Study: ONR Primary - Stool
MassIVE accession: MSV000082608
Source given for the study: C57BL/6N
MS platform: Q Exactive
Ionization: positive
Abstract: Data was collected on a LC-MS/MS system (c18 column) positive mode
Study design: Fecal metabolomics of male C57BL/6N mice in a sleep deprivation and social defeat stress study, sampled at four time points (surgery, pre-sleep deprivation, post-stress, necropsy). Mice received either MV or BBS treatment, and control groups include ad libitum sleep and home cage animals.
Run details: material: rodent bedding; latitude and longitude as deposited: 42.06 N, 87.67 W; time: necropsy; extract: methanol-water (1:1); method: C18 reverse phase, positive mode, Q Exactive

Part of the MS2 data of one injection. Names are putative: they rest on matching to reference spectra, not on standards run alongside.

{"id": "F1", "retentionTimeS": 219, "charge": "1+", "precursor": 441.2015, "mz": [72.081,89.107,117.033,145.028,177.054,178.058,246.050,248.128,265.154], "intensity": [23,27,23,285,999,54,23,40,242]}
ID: Level 2: Diferuloyl putrescine | C24H28N2O6 | [M+H]+ | c1c(C=CC(=O)NCCCCNC(=O)C=Cc2ccc(O)c(OC)c2)ccc(O)c1OC. Compound class: Benzenoids / Phenols.
Fragment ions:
  117.033: C8H5O+
  145.028: C9H5O2+
  177.054: C10H9O3+ feruloyl acylium
  248.128: C14H18NO3+ (loss of C10H11NO3)
  265.154: C14H21N2O3+ (loss of C10H8O3)

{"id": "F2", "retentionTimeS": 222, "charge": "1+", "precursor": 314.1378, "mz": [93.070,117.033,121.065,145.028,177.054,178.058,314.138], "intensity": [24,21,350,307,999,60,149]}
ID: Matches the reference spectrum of feruloyltyramine. Formula C18H19NO4, ion [M+H]+, structure COc1cc(C=CC(=O)NCCc2ccc(O)cc2)ccc1O.
Fragment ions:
  93.070: C7H9+
  117.033: C8H5O+ (loss of C10H15NO3)
  121.065: C8H9O+ (loss of C10H11NO3)
  145.028: C9H5O2+ (loss of C9H15NO2)
  177.054: C10H9O3+ feruloyl acylium
  314.138: C18H20NO4+ precursor

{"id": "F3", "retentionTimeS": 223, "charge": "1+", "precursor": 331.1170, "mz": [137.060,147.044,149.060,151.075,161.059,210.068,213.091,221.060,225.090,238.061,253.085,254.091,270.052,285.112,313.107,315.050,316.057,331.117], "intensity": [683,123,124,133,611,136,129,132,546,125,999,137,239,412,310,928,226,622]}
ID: Ion C18H19O6+, likely [M+H]+ of C18H18O6; structure open.
Fragment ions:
  137.060: C8H9O2+ (loss of C10H10O4)
  147.044: C9H7O2+ (loss of C9H12O4)
  149.060: C9H9O2+ (loss of C9H10O4)
  151.075: C9H11O2+ (loss of C9H8O4)
  161.059: C10H9O2+ (loss of C8H10O4)
  210.068: C14H10O2+•
  213.091: C14H13O2+ (loss of C4H6O4)
  221.060: C15H9O2+ (loss of C3H10O4)
  253.085: C16H13O3+ (loss of C2H6O3)
  270.052: C15H10O5+•
  285.112: C17H17O4+ (loss of CH2O2)
  313.107: C18H17O5+ (loss of H2O)
  331.117: C18H19O6+ precursor

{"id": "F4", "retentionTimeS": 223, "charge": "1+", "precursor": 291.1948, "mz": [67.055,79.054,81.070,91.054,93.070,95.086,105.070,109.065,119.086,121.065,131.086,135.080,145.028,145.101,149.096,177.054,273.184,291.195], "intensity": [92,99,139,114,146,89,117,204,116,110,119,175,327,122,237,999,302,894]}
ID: Ion formula C18H27O3+; adduct and structure open.
Fragment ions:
  67.055: C5H7+
  79.054: C6H7+
  81.070: C6H9+
  91.054: C7H7+
  93.070: C7H9+ (loss of C11H18O3)
  95.086: C7H11+ (loss of C11H16O3)
  105.070: C8H9+ (loss of C10H18O3)
  109.065: C7H9O+ (loss of C11H18O2)
  119.086: C9H11+ (loss of C9H16O3)
  121.065: C8H9O+ (loss of C10H18O2)
  131.086: C10H11+ (loss of C8H16O3)
  135.080: C9H11O+ (loss of C9H16O2)
  145.028: C9H5O2+ (loss of C9H22O)
  145.101: C11H13+ (loss of C7H14O3)
  149.096: C10H13O+ (loss of C8H14O2)
  177.054: C10H9O3+ (loss of C8H18)
  273.184: C18H25O2+ (loss of H2O)
  291.195: C18H27O3+ precursor

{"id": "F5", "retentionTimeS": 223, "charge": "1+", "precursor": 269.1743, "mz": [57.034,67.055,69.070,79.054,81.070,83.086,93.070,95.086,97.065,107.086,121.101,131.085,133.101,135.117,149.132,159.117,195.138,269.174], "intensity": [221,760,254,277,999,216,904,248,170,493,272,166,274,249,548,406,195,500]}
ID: Ion formula C15H25O4+; adduct and structure open.
Fragment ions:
  57.034: C3H5O+
  67.055: C5H7+
  69.070: C5H9+
  79.054: C6H7+ (loss of C9H18O4)
  81.070: C6H9+ (loss of C9H16O4)
  83.086: C6H11+ (loss of C9H14O4)
  93.070: C7H9+ (loss of C8H16O4)
  95.086: C7H11+ (loss of C8H14O4)
  97.065: C6H9O+ (loss of C9H16O3)
  107.086: C8H11+ (loss of C7H14O4)
  121.101: C9H13+ (loss of C6H12O4)
  131.085: C10H11+ (loss of C5H14O4)
  133.101: C10H13+ (loss of C5H12O4)
  135.117: C10H15+ (loss of C5H10O4)
  149.132: C11H17+ (loss of C4H8O4)
  159.117: C12H15+ (loss of C3H10O4)
  195.138: C12H19O2+ (loss of C3H6O2)
  269.174: C15H25O4+ precursor

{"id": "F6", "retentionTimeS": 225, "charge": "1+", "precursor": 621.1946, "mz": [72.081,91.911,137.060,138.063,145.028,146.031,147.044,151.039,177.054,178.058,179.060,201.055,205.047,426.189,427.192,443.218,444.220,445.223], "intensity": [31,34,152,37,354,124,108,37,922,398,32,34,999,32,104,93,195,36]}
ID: Unknown.

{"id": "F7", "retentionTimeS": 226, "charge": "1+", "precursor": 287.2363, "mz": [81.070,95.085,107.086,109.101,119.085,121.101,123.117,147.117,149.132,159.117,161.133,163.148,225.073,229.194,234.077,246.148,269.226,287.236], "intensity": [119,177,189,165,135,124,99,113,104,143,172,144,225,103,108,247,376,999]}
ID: Ion formula C20H31O+; adduct and structure open.
Fragment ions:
  81.070: C6H9+
  95.085: C7H11+ (loss of C13H20O)
  107.086: C8H11+ (loss of C12H20O)
  109.101: C8H13+ (loss of C12H18O)
  119.085: C9H11+ (loss of C11H20O)
  121.101: C9H13+ (loss of C11H18O)
  123.117: C9H15+ (loss of C11H16O)
  147.117: C11H15+ (loss of C9H16O)
  149.132: C11H17+ (loss of C9H14O)
  159.117: C12H15+ (loss of C8H16O)
  161.133: C12H17+ (loss of C8H14O)
  163.148: C12H19+ (loss of C8H12O)
  229.194: C17H25+ (loss of C3H6O)
  269.226: C20H29+ (loss of H2O)
  287.236: C20H31O+ precursor

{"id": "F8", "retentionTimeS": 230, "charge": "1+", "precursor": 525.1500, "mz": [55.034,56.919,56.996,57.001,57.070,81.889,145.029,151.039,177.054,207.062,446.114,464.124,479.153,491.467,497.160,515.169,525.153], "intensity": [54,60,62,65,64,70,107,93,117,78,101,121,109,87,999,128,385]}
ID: Not annotated.

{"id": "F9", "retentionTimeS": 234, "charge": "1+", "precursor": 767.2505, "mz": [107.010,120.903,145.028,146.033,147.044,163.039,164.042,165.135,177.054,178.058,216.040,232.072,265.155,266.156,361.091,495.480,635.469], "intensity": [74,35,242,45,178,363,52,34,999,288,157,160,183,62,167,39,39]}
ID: No confident match or formula.

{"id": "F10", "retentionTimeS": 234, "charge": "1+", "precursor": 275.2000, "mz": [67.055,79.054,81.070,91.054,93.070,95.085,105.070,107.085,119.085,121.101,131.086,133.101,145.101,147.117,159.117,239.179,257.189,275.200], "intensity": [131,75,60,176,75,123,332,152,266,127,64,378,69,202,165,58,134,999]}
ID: Ion formula C18H27O2+; adduct and structure open. Likely class: Fatty Acyls.
Fragment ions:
  67.055: C5H7+
  79.054: C6H7+ (loss of C12H20O2)
  81.070: C6H9+ (loss of C12H18O2)
  91.054: C7H7+ (loss of C11H20O2)
  93.070: C7H9+ (loss of C11H18O2)
  95.085: C7H11+ (loss of C11H16O2)
  105.070: C8H9+ (loss of C10H18O2)
  107.085: C8H11+ (loss of C10H16O2)
  119.085: C9H11+ (loss of C9H16O2)
  121.101: C9H13+ (loss of C9H14O2)
  131.086: C10H11+ (loss of C8H16O2)
  133.101: C10H13+ (loss of C8H14O2)
  145.101: C11H13+ (loss of C7H14O2)
  147.117: C11H15+ (loss of C7H12O2)
  159.117: C12H15+ (loss of C6H12O2)
  239.179: C18H23+ (loss of 2 H2O)
  275.200: C18H27O2+ precursor

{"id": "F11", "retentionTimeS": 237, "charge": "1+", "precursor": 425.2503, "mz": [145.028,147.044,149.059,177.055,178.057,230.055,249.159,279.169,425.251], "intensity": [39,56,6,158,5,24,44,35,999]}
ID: Unknown.

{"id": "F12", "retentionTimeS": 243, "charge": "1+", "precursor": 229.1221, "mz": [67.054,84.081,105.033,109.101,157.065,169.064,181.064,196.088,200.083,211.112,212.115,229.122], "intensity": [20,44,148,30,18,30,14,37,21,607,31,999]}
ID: Ion formula C15H17O2+; adduct and structure open.
Fragment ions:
  105.033: C7H5O+ (loss of C8H12O)
  109.101: C8H13+ (loss of C7H4O2)
  169.064: C12H9O+ (loss of C3H8O)
  211.112: C15H15O+ (loss of H2O)
  229.122: C15H17O2+ precursor

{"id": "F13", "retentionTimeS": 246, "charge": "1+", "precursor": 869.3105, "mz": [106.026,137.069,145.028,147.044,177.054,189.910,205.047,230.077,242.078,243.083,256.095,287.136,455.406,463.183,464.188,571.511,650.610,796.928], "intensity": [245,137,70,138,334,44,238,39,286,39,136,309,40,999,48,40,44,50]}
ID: Unknown.

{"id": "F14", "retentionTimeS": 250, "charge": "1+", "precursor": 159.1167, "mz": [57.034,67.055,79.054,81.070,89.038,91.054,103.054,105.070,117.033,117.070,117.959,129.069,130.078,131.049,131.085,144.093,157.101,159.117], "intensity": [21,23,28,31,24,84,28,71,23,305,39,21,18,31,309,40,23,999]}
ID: Ion formula C12H15+; adduct and structure open.
Fragment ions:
  67.055: C5H7+ (loss of C7H8)
  79.054: C6H7+ (loss of C6H8)
  81.070: C6H9+ (loss of C6H6)
  89.038: C7H5+ (loss of C5H10)
  91.054: C7H7+ (loss of C5H8)
  103.054: C8H7+ (loss of C4H8)
  105.070: C8H9+ (loss of C4H6)
  117.070: C9H9+ (loss of C3H6)
  129.069: C10H9+ (loss of C2H6)
  131.085: C10H11+ (loss of C2H4)
  144.093: C11H12+•
  159.117: C12H15+ precursor

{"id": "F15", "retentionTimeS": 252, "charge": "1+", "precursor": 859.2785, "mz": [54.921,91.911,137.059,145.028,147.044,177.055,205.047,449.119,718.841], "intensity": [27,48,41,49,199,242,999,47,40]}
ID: No annotation.

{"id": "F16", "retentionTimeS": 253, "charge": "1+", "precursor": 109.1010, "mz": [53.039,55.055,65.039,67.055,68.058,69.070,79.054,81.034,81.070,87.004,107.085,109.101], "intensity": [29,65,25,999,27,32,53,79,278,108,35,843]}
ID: Ion formula C8H13+; adduct and structure open.
Fragment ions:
  55.055: C4H7+ (loss of C4H6)
  67.055: C5H7+ (loss of C3H6)
  79.054: C6H7+ (loss of C2H6)
  81.070: C6H9+ (loss of C2H4)
  109.101: C8H13+ precursor

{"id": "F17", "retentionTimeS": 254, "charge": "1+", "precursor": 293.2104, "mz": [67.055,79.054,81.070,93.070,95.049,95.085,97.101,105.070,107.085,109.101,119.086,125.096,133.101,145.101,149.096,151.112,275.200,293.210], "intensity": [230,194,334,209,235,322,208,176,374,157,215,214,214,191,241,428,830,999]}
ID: Ion formula C18H29O3+; adduct and structure open.
Fragment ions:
  67.055: C5H7+
  79.054: C6H7+
  81.070: C6H9+
  93.070: C7H9+
  95.049: C6H7O+ (loss of C12H22O2)
  95.085: C7H11+ (loss of C11H18O3)
  97.101: C7H13+ (loss of C11H16O3)
  105.070: C8H9+ (loss of C10H20O3)
  107.085: C8H11+ (loss of C10H18O3)
  109.101: C8H13+ (loss of C10H16O3)
  119.086: C9H11+ (loss of C9H18O3)
  125.096: C8H13O+ (loss of C10H16O2)
  133.101: C10H13+ (loss of C8H16O3)
  145.101: C11H13+ (loss of C7H16O3)
  149.096: C10H13O+ (loss of C8H16O2)
  151.112: C10H15O+ (loss of C8H14O2)
  275.200: C18H27O2+ (loss of H2O)
  293.210: C18H29O3+ precursor

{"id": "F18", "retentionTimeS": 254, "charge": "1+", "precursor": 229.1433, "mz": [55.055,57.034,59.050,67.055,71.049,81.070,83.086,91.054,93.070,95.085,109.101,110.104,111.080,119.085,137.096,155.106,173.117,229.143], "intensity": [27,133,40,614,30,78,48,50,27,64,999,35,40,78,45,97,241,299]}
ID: Ion C12H21O4+, likely [M+H]+ of C12H20O4; structure open.
Fragment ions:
  57.034: C3H5O+ (loss of C9H16O3)
  67.055: C5H7+ (loss of C7H14O4)
  81.070: C6H9+ (loss of C6H12O4)
  83.086: C6H11+ (loss of C6H10O4)
  91.054: C7H7+ (loss of C5H14O4)
  95.085: C7H11+ (loss of C5H10O4)
  109.101: C8H13+ (loss of C4H8O4)
  111.080: C7H11O+ (loss of C5H10O3)
  119.085: C9H11+ (loss of C3H10O4)
  137.096: C9H13O+ (loss of C3H8O3)
  155.106: C9H15O2+ (loss of C3H6O2)
  173.117: C9H17O3+ (loss of C3H4O)
  229.143: C12H21O4+ precursor

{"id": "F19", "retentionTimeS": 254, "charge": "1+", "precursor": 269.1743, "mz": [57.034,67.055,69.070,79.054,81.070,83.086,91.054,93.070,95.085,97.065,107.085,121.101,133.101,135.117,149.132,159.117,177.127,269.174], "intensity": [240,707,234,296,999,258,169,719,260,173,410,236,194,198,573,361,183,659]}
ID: Ion formula C15H25O4+; adduct and structure open.
Fragment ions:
  57.034: C3H5O+
  67.055: C5H7+
  69.070: C5H9+
  79.054: C6H7+ (loss of C9H18O4)
  81.070: C6H9+ (loss of C9H16O4)
  83.086: C6H11+ (loss of C9H14O4)
  91.054: C7H7+ (loss of C8H18O4)
  93.070: C7H9+ (loss of C8H16O4)
  95.085: C7H11+ (loss of C8H14O4)
  97.065: C6H9O+ (loss of C9H16O3)
  107.085: C8H11+ (loss of C7H14O4)
  121.101: C9H13+ (loss of C6H12O4)
  133.101: C10H13+ (loss of C5H12O4)
  135.117: C10H15+ (loss of C5H10O4)
  149.132: C11H17+ (loss of C4H8O4)
  159.117: C12H15+ (loss of C3H10O4)
  177.127: C12H17O+ (loss of C3H8O3)
  269.174: C15H25O4+ precursor

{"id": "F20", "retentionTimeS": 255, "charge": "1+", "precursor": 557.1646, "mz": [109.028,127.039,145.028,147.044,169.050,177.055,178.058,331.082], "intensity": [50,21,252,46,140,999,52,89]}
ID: Ion formula C28H29O12+; adduct and structure open. Likely class: Cinnamic acids and derivatives.
Fragment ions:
  109.028: C6H5O2+
  145.028: C9H5O2+
  147.044: C9H7O2+
  169.050: C8H9O4+
  177.055: C10H9O3+
  331.082: C17H15O7+

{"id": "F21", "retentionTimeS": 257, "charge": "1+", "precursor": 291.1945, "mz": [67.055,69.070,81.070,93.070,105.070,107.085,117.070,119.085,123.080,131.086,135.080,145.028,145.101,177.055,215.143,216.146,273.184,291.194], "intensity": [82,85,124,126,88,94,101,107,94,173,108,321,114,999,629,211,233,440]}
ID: Ion formula C18H27O3+; adduct and structure open.
Fragment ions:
  67.055: C5H7+
  69.070: C5H9+
  81.070: C6H9+
  93.070: C7H9+ (loss of C11H18O3)
  105.070: C8H9+ (loss of C10H18O3)
  107.085: C8H11+ (loss of C10H16O3)
  117.070: C9H9+ (loss of C9H18O3)
  119.085: C9H11+ (loss of C9H16O3)
  123.080: C8H11O+ (loss of C10H16O2)
  131.086: C10H11+ (loss of C8H16O3)
  135.080: C9H11O+ (loss of C9H16O2)
  145.028: C9H5O2+ (loss of C9H22O)
  145.101: C11H13+ (loss of C7H14O3)
  177.055: C10H9O3+ (loss of C8H18)
  215.143: C15H19O+ (loss of C3H8O2)
  273.184: C18H25O2+ (loss of H2O)
  291.194: C18H27O3+ precursor

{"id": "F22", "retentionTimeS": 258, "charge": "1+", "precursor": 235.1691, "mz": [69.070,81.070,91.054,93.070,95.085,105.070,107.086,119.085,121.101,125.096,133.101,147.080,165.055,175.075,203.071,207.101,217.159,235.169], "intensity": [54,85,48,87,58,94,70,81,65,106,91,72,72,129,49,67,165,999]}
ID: Ion formula C15H23O2+; adduct and structure open.
Ranked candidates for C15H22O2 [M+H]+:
  0.19 Polygodial, CC1(C)CCCC2(C)C(C=O)C(C=O)=CCC12
  0.03 CC(C)C1CCC(=O)C2(C)CCC(C=O)=CC12
  0.78 other
Fragment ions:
  69.070: C5H9+ (loss of C10H14O2)
  81.070: C6H9+ (loss of C9H14O2)
  91.054: C7H7+ (loss of C8H16O2)
  93.070: C7H9+ (loss of C8H14O2)
  95.085: C7H11+ (loss of C8H12O2)
  105.070: C8H9+ (loss of C7H14O2)
  107.086: C8H11+ (loss of C7H12O2)
  119.085: C9H11+ (loss of C6H12O2)
  121.101: C9H13+ (loss of C6H10O2)
  125.096: C8H13O+ (loss of C7H10O)
  133.101: C10H13+ (loss of C5H10O2)
  147.080: C10H11O+ (loss of C5H12O)
  217.159: C15H21O+ (loss of H2O)
  235.169: C15H23O2+ precursor

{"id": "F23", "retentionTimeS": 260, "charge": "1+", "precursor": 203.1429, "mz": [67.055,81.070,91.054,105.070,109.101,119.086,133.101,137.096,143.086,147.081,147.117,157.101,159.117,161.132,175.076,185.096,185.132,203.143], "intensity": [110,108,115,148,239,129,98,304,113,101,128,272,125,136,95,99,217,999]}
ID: Ion formula C14H19O+; adduct and structure open.
Fragment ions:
  67.055: C5H7+ (loss of C9H12O)
  81.070: C6H9+ (loss of C8H10O)
  91.054: C7H7+ (loss of C7H12O)
  105.070: C8H9+ (loss of C6H10O)
  109.101: C8H13+ (loss of C6H6O)
  119.086: C9H11+ (loss of C5H8O)
  133.101: C10H13+ (loss of C4H6O)
  137.096: C9H13O+ (loss of C5H6)
  143.086: C11H11+ (loss of C3H8O)
  147.081: C10H11O+ (loss of C4H8)
  147.117: C11H15+ (loss of C3H4O)
  157.101: C12H13+ (loss of C2H6O)
  159.117: C12H15+ (loss of C2H4O)
  161.132: C12H17+ (loss of C2H2O)
  185.132: C14H17+ (loss of H2O)
  203.143: C14H19O+ precursor

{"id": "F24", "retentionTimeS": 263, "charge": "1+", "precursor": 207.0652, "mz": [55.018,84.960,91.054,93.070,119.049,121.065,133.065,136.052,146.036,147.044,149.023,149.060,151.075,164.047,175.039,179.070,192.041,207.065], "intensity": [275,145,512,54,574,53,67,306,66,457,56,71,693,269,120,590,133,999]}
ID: Ion formula C11H11O4+; adduct and structure open.
Fragment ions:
  55.018: C3H3O+ (loss of C8H8O3)
  91.054: C7H7+ (loss of C4H4O4)
  93.070: C7H9+ (loss of C4H2O4)
  119.049: C8H7O+ (loss of C3H4O3)
  121.065: C8H9O+ (loss of C3H2O3)
  133.065: C9H9O+ (loss of C2H2O3)
  136.052: C8H8O2+•
  147.044: C9H7O2+ (loss of C2H4O2)
  149.023: C8H5O3+ (loss of C3H6O)
  149.060: C9H9O2+ (loss of C2H2O2)
  151.075: C9H11O2+ (loss of C2O2)
  164.047: C9H8O3+•
  175.039: C10H7O3+ (loss of CH4O)
  179.070: C10H11O3+ (loss of CO)
  192.041: C10H8O4+•
  207.065: C11H11O4+ precursor

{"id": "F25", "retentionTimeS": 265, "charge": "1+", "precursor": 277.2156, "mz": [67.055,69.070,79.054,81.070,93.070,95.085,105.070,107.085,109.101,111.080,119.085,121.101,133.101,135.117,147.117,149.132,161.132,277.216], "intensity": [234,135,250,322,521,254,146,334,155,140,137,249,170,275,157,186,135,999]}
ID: Ion formula C18H29O2+; adduct and structure open.
Fragment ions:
  67.055: C5H7+
  69.070: C5H9+
  79.054: C6H7+ (loss of C12H22O2)
  81.070: C6H9+ (loss of C12H20O2)
  93.070: C7H9+ (loss of C11H20O2)
  95.085: C7H11+ (loss of C11H18O2)
  105.070: C8H9+ (loss of C10H20O2)
  107.085: C8H11+ (loss of C10H18O2)
  109.101: C8H13+ (loss of C10H16O2)
  111.080: C7H11O+ (loss of C11H18O)
  119.085: C9H11+ (loss of C9H18O2)
  121.101: C9H13+ (loss of C9H16O2)
  133.101: C10H13+ (loss of C8H16O2)
  135.117: C10H15+ (loss of C8H14O2)
  147.117: C11H15+ (loss of C7H14O2)
  149.132: C11H17+ (loss of C7H12O2)
  161.132: C12H17+ (loss of C6H12O2)
  277.216: C18H29O2+ precursor

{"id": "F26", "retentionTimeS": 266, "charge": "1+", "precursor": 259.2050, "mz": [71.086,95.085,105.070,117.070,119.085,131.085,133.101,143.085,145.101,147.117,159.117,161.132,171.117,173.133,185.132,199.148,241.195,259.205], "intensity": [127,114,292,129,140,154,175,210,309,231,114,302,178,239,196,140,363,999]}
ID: Ion formula C18H27O+; adduct and structure open. Likely class: Fatty Acyls.
Fragment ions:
  71.086: C5H11+ (loss of C13H16O)
  95.085: C7H11+ (loss of C11H16O)
  105.070: C8H9+ (loss of C10H18O)
  117.070: C9H9+ (loss of C9H18O)
  119.085: C9H11+ (loss of C9H16O)
  131.085: C10H11+ (loss of C8H16O)
  133.101: C10H13+ (loss of C8H14O)
  143.085: C11H11+ (loss of C7H16O)
  145.101: C11H13+ (loss of C7H14O)
  147.117: C11H15+ (loss of C7H12O)
  159.117: C12H15+ (loss of C6H12O)
  161.132: C12H17+ (loss of C6H10O)
  171.117: C13H15+ (loss of C5H12O)
  173.133: C13H17+ (loss of C5H10O)
  185.132: C14H17+ (loss of C4H10O)
  199.148: C15H19+ (loss of C3H8O)
  241.195: C18H25+ (loss of H2O)
  259.205: C18H27O+ precursor

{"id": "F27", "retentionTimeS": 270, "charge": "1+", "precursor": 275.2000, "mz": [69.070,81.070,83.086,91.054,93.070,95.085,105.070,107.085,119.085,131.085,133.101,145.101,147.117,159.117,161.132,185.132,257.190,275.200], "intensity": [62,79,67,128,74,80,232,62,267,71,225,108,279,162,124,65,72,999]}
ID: Ion formula C18H27O2+; adduct and structure open. Likely class: Fatty Acyls.
Fragment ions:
  69.070: C5H9+
  81.070: C6H9+ (loss of C12H18O2)
  83.086: C6H11+ (loss of C12H16O2)
  91.054: C7H7+ (loss of C11H20O2)
  93.070: C7H9+ (loss of C11H18O2)
  95.085: C7H11+ (loss of C11H16O2)
  105.070: C8H9+ (loss of C10H18O2)
  107.085: C8H11+ (loss of C10H16O2)
  119.085: C9H11+ (loss of C9H16O2)
  131.085: C10H11+ (loss of C8H16O2)
  133.101: C10H13+ (loss of C8H14O2)
  145.101: C11H13+ (loss of C7H14O2)
  147.117: C11H15+ (loss of C7H12O2)
  159.117: C12H15+ (loss of C6H12O2)
  161.132: C12H17+ (loss of C6H10O2)
  185.132: C14H17+ (loss of C4H10O2)
  257.190: C18H25O+ (loss of H2O)
  275.200: C18H27O2+ precursor

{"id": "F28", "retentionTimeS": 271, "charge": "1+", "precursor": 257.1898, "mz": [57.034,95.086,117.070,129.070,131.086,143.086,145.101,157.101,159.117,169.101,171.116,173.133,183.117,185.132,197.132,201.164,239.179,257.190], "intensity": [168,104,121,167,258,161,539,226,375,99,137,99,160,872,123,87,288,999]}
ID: Ion formula C18H25O+; adduct and structure open.
Fragment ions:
  57.034: C3H5O+
  95.086: C7H11+ (loss of C11H14O)
  117.070: C9H9+ (loss of C9H16O)
  129.070: C10H9+ (loss of C8H16O)
  131.086: C10H11+ (loss of C8H14O)
  143.086: C11H11+ (loss of C7H14O)
  145.101: C11H13+ (loss of C7H12O)
  157.101: C12H13+ (loss of C6H12O)
  159.117: C12H15+ (loss of C6H10O)
  169.101: C13H13+ (loss of C5H12O)
  171.116: C13H15+ (loss of C5H10O)
  173.133: C13H17+ (loss of C5H8O)
  183.117: C14H15+ (loss of C4H10O)
  185.132: C14H17+ (loss of C4H8O)
  197.132: C15H17+ (loss of C3H8O)
  201.164: C15H21+ (loss of C3H4O)
  239.179: C18H23+ (loss of H2O)
  257.190: C18H25O+ precursor

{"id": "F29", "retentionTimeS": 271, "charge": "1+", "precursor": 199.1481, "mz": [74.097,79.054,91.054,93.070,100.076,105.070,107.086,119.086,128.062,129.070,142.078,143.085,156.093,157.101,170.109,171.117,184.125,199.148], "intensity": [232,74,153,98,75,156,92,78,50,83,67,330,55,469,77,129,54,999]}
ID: Ion formula C15H19+; adduct and structure open.
Fragment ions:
  79.054: C6H7+ (loss of C9H12)
  91.054: C7H7+ (loss of C8H12)
  93.070: C7H9+ (loss of C8H10)
  105.070: C8H9+ (loss of C7H10)
  107.086: C8H11+ (loss of C7H8)
  119.086: C9H11+ (loss of C6H8)
  128.062: C10H8+•
  129.070: C10H9+ (loss of C5H10)
  142.078: C11H10+•
  143.085: C11H11+ (loss of C4H8)
  156.093: C12H12+•
  157.101: C12H13+ (loss of C3H6)
  170.109: C13H14+•
  171.117: C13H15+ (loss of C2H4)
  184.125: C14H16+•
  199.148: C15H19+ precursor
